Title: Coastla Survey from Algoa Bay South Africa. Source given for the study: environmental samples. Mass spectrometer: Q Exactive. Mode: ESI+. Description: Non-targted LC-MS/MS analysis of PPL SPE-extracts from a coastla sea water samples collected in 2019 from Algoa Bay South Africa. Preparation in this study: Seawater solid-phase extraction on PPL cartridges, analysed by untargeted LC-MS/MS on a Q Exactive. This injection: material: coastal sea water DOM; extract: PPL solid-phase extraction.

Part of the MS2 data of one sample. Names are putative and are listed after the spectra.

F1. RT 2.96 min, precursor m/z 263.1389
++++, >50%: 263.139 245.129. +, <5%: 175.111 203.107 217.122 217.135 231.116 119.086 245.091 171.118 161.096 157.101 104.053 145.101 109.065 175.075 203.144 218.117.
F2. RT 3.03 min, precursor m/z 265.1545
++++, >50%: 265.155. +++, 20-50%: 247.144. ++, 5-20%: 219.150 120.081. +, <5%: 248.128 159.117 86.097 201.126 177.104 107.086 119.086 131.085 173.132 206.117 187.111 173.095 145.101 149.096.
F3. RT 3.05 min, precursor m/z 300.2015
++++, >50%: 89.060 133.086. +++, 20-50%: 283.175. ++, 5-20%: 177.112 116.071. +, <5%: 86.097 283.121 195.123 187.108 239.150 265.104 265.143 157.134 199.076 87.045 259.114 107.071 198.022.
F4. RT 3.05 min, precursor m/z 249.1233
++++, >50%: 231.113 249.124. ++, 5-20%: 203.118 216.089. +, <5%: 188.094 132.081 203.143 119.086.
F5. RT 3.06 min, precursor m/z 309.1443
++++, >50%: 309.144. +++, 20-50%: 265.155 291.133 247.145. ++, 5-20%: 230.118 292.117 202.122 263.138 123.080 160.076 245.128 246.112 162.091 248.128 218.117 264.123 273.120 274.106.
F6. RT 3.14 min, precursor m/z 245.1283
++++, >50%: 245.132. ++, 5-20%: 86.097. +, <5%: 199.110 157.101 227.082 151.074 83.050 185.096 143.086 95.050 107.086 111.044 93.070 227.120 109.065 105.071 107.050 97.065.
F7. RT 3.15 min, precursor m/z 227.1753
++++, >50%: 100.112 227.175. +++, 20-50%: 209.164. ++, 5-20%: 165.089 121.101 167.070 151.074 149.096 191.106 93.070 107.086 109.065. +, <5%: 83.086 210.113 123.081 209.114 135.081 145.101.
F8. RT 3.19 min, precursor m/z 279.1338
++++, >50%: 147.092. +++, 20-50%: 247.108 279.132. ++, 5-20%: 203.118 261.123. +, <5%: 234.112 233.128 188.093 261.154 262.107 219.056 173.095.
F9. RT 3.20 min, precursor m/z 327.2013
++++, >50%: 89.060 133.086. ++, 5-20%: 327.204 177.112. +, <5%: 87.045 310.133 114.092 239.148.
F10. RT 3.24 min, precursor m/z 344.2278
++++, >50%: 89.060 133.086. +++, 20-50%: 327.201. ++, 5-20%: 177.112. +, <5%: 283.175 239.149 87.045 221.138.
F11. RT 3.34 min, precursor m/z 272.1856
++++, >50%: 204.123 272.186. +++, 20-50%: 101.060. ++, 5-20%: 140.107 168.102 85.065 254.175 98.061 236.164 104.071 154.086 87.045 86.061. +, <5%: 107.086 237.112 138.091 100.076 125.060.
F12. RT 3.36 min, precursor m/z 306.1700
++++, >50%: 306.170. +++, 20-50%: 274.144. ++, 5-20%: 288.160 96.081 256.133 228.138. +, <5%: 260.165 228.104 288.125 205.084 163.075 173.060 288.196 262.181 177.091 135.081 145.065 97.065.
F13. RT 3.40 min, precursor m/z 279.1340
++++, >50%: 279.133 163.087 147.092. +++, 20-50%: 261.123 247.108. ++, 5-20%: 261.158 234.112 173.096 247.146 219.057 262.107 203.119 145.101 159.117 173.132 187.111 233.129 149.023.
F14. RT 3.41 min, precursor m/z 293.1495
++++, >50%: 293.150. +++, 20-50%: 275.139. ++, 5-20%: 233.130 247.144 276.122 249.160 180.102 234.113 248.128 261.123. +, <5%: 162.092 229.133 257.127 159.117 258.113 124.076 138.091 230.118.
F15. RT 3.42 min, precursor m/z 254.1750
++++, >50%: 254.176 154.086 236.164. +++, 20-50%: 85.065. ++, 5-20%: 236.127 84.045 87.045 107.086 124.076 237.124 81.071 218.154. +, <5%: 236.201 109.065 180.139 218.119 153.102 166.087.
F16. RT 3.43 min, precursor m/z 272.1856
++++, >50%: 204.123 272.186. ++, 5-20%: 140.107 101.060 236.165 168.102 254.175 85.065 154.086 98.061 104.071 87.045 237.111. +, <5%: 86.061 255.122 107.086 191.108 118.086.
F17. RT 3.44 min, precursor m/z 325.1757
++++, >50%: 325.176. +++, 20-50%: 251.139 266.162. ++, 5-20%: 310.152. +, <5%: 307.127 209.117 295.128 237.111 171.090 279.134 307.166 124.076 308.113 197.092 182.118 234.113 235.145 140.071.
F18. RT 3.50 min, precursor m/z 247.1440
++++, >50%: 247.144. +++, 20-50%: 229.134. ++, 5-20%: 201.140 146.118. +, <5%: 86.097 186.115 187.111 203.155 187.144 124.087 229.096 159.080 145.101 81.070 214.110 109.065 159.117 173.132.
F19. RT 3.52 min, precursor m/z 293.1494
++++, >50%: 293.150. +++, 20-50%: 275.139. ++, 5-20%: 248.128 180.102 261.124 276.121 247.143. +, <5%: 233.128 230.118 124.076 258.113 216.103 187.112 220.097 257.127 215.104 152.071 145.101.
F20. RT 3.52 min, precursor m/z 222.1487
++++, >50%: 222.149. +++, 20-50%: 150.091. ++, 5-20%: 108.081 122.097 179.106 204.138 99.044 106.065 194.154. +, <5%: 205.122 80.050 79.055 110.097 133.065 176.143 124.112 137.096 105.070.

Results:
F1 (263.1389): Ion formula C14H19N2O3+; adduct and structure open. (p = 0.94).
Annotated peaks: m/z 109.065 C7H9O+; m/z 119.086 C9H11+; m/z 157.101 C12H13+; m/z 161.096 C11H13O+; m/z 171.118 C13H15+ (loss of CH4N2O3); m/z 175.075 C11H11O2+ (loss of C3H8N2O); m/z 203.107 C13H15O2+ (loss of CH4N2O); m/z 245.129 C14H17N2O2+ (loss of H2O); m/z 263.139 precursor
F2 (265.1545): Ion formula C14H21N2O3+; adduct and structure open.
Annotated peaks: m/z 120.081 C8H10N+; m/z 219.150 C13H19N2O+ (loss of CH2O2); m/z 247.144 C14H19N2O2+ (loss of H2O); m/z 265.155 precursor
F3 (300.2015): [M+NH4]+ of C12H26O7: Hexaethylene glycol, OCCOCCOCCOCCOCCOCCO. Likely class: Organooxygen compounds.
Candidates for C12H26O7 [M+NH4]+, with the chance of each: Hexaethylene glycol, OCCOCCOCCOCCOCCOCCO: 93%; none of these: 7%
Annotated peaks: m/z 89.060 C4H9O2+ (*CCOCCO); m/z 283.175 C12H27O7+ (loss of NH3)
F4 (249.1233): Ion formula C13H17N2O3+; adduct and structure open.
Annotated peaks: m/z 203.118 C12H15N2O+ (loss of CH2O2); m/z 231.113 C13H15N2O2+ (loss of H2O); m/z 249.124 precursor
F5 (309.1443): Ion formula C15H21N2O5+; adduct and structure open.
Annotated peaks: m/z 160.076 C10H10NO+; m/z 202.122 C13H16NO+; m/z 218.117 C13H16NO2+ (loss of C2H5NO3); m/z 230.118 C14H16NO2+ (loss of CH5NO3); m/z 245.128 C14H17N2O2+ (loss of CH2O2 + H2O); m/z 247.145 C14H19N2O2+ (loss of CH2O3); m/z 248.128 C14H18NO3+ (loss of CH3NO2); m/z 264.123 C14H18NO4+ (loss of CH3NO); m/z 265.155 C14H21N2O3+ (loss of CO2); m/z 309.144 precursor
F6 (245.1283): Unknown.
F7 (227.1753): Ion formula C12H23N2O2+; adduct and structure open. (p = 0.91).
Annotated peaks: m/z 83.086 C6H11+; m/z 93.070 C7H9+; m/z 100.112 C6H14N+; m/z 107.086 C8H11+; m/z 109.065 C7H9O+; m/z 123.081 C8H11O+; m/z 135.081 C9H11O+ (loss of C3H12N2O); m/z 149.096 C10H13O+ (loss of C2H10N2O); m/z 227.175 precursor
F8 (279.1338): C14H19N2O4+; most likely C14H18N2O4 as [M+H]+. No structure assigned. (p = 0.79).
Candidates for C14H18N2O4 [M+H]+, with the chance of each: alpha-ribazole, Cc1cc2ncn(C3OC(CO)C(O)C3O)c2cc1C: 10%; none of these: 90%
Annotated peaks: m/z 147.092 C9H11N2+; m/z 203.118 C12H15N2O+ (loss of C2H4O3); m/z 247.108 C13H15N2O3+ (loss of CH4O); m/z 279.132 precursor
F9 (327.2013): Ion formula C14H31O8+; adduct and structure open. Likely class: Organooxygen compounds. (p = 1.00).
Annotated peaks: m/z 89.060 C4H9O2+; m/z 177.112 C8H17O4+; m/z 327.204 precursor
F10 (344.2278): [M+NH4]+ of C14H30O8: heptaethylene glycol, OCCOCCOCCOCCOCCOCCOCCO. Likely class: Organooxygen compounds. (p = 0.96).
Candidates for C14H30O8 [M+NH4]+, with the chance of each: heptaethylene glycol, OCCOCCOCCOCCOCCOCCOCCO: 96%; none of these: 4%
Annotated peaks: m/z 89.060 C4H9O2+ (*CCOCCO); m/z 177.112 C8H17O4+ (*CCOCCOCCOCCO); m/z 327.201 C14H31O8+ (loss of NH3)
F11 (272.1856): Best ion formula, uncertain: C14H26NO4+.
Annotated peaks: m/z 85.065 C5H9O+; m/z 86.061 C4H8NO+; m/z 87.045 C4H7O2+; m/z 98.061 C5H8NO+; m/z 101.060 C5H9O2+; m/z 104.071 C4H10NO2+; m/z 140.107 C8H14NO+; m/z 154.086 C8H12NO2+; m/z 168.102 C9H14NO2+; m/z 204.123 C9H18NO4+ (loss of C5H8); m/z 236.164 C14H22NO2+ (loss of 2 H2O); m/z 254.175 C14H24NO3+ (loss of H2O); m/z 272.186 precursor
F12 (306.1700): C17H24NO4+; most likely C17H23NO4 as [M+H]+. No structure assigned. (p = 0.86).
Annotated peaks: m/z 96.081 C6H10N+; m/z 97.065 C6H9O+; m/z 135.081 C9H11O+; m/z 145.065 C10H9O+; m/z 163.075 C10H11O2+; m/z 173.060 C11H9O2+; m/z 177.091 C11H13O2+; m/z 228.138 C15H18NO+ (loss of C2H6O3); m/z 256.133 C16H18NO2+ (loss of CH6O2); m/z 260.165 C16H22NO2+ (loss of CH2O2); m/z 262.181 C16H24NO2+ (loss of CO2); m/z 274.144 C16H20NO3+ (loss of CH4O); m/z 288.160 C17H22NO3+ (loss of H2O); m/z 306.170 precursor
F13 (279.1340): Ion formula C14H19N2O4+; adduct and structure open. (p = 0.91).
Annotated peaks: m/z 147.092 C9H11N2+; m/z 149.023 C8H5O3+; m/z 159.117 C12H15+; m/z 163.087 C9H11N2O+; m/z 173.096 C12H13O+; m/z 173.132 C13H17+; m/z 187.111 C13H15O+ (loss of CH4N2O3); m/z 203.119 C12H15N2O+ (loss of C2H4O3); m/z 233.129 C13H17N2O2+ (loss of CH2O2); m/z 247.108 C13H15N2O3+ (loss of CH4O); m/z 279.133 precursor
F14 (293.1495): Ion formula C15H21N2O4+; adduct and structure open. (p = 1.00).
Annotated peaks: m/z 124.076 C7H10NO+; m/z 138.091 C8H12NO+; m/z 159.117 C12H15+; m/z 162.092 C10H12NO+; m/z 180.102 C10H14NO2+; m/z 230.118 C14H16NO2+ (loss of CH5NO2); m/z 234.113 C13H16NO3+ (loss of C2H5NO); m/z 247.144 C14H19N2O2+ (loss of CH2O2); m/z 248.128 C14H18NO3+ (loss of CH3NO); m/z 249.160 C14H21N2O2+ (loss of CO2); m/z 258.113 C15H16NO3+ (loss of H2O + NH3); m/z 261.123 C14H17N2O3+ (loss of CH4O); m/z 275.139 C15H19N2O3+ (loss of H2O); m/z 293.150 precursor
F15 (254.1750): Ion formula C14H24NO3+; adduct and structure open. (p = 0.99).
Annotated peaks: m/z 81.071 C6H9+; m/z 84.045 C4H6NO+; m/z 85.065 C5H9O+; m/z 87.045 C4H7O2+; m/z 107.086 C8H11+; m/z 109.065 C7H9O+; m/z 124.076 C7H10NO+; m/z 154.086 C8H12NO2+; m/z 166.087 C9H12NO2+ (loss of C5H12O); m/z 180.139 C11H18NO+ (loss of C3H6O2); m/z 218.154 C14H20NO+ (loss of 2 H2O); m/z 236.164 C14H22NO2+ (loss of H2O); m/z 254.176 precursor
F16 (272.1856): Best ion formula, uncertain: C14H26NO4+. (p = 0.80).
Annotated peaks: m/z 85.065 C5H9O+; m/z 86.061 C4H8NO+; m/z 87.045 C4H7O2+; m/z 98.061 C5H8NO+; m/z 101.060 C5H9O2+; m/z 104.071 C4H10NO2+; m/z 140.107 C8H14NO+; m/z 154.086 C8H12NO2+; m/z 168.102 C9H14NO2+; m/z 204.123 C9H18NO4+ (loss of C5H8); m/z 236.165 C14H22NO2+ (loss of 2 H2O); m/z 254.175 C14H24NO3+ (loss of H2O); m/z 272.186 precursor
F17 (325.1757): Best ion formula, uncertain: C16H25N2O5+.
Annotated peaks: m/z 124.076 C7H10NO+; m/z 182.118 C10H16NO2+; m/z 197.092 C9H13N2O3+; m/z 209.117 C12H17O3+; m/z 251.139 C13H19N2O3+ (loss of C3H6O2); m/z 266.162 C14H22N2O3+•; m/z 279.134 C14H19N2O4+ (loss of C2H6O); m/z 307.166 C16H23N2O4+ (loss of H2O); m/z 310.152 C15H22N2O5+•; m/z 325.176 precursor
F18 (247.1440): Ion formula C14H19N2O2+; adduct and structure open. (p = 0.99).
Annotated peaks: m/z 86.097 C5H12N+; m/z 201.140 C13H17N2+ (loss of CH2O2); m/z 203.155 C13H19N2+ (loss of CO2); m/z 229.134 C14H17N2O+ (loss of H2O); m/z 247.144 precursor
F19 (293.1494): C15H21N2O4+; most likely C15H20N2O4 as [M+H]+. No structure assigned. (p = 0.72).
Candidates for C15H20N2O4 [M+H]+, with the chance of each: Bripiodionen, CC(C)C1OC(=C2C(=O)C(CC(N)=O)N=C2O)C=CC1C: 6%; Epiderstatin, CC1CC(C)C(O)=NC1=CC(=O)CC1CC(=O)N=C(O)C1: 5%; none of these: 89%
Annotated peaks: m/z 124.076 C7H10NO+; m/z 152.071 C8H10NO2+; m/z 180.102 C10H14NO2+; m/z 187.112 C13H15O+; m/z 215.104 C9H15N2O4+ (loss of C6H6); m/z 216.103 C13H14NO2+ (loss of C2H7NO2); m/z 220.097 C12H14NO3+ (loss of C3H7NO); m/z 230.118 C14H16NO2+ (loss of CH5NO2); m/z 233.128 C13H17N2O2+ (loss of C2H4O2); m/z 248.128 C14H18NO3+ (loss of CH3NO); m/z 258.113 C15H16NO3+ (loss of H2O + NH3); m/z 261.124 C14H17N2O3+ (loss of CH4O); m/z 275.139 C15H19N2O3+ (loss of H2O); m/z 293.150 precursor
F20 (222.1487): Ion formula C13H20NO2+; adduct and structure open. (p = 1.00).
Annotated peaks: m/z 79.055 C6H7+; m/z 80.050 C5H6N+; m/z 99.044 C5H7O2+; m/z 105.070 C8H9+; m/z 106.065 C7H8N+; m/z 108.081 C7H10N+; m/z 110.097 C7H12N+; m/z 122.097 C8H12N+; m/z 124.112 C8H14N+ (loss of C5H6O2); m/z 133.065 C9H9O+ (loss of C4H11NO); m/z 137.096 C9H13O+ (loss of C4H7NO); m/z 150.091 C9H12NO+ (loss of C4H8O); m/z 176.143 C12H18N+ (loss of CH2O2); m/z 179.106 C11H15O2+ (loss of C2H5N); m/z 194.154 C12H20NO+ (loss of CO); m/z 204.138 C13H18NO+ (loss of H2O); m/z 205.122 C13H17O2+ (loss of NH3); m/z 222.149 precursor
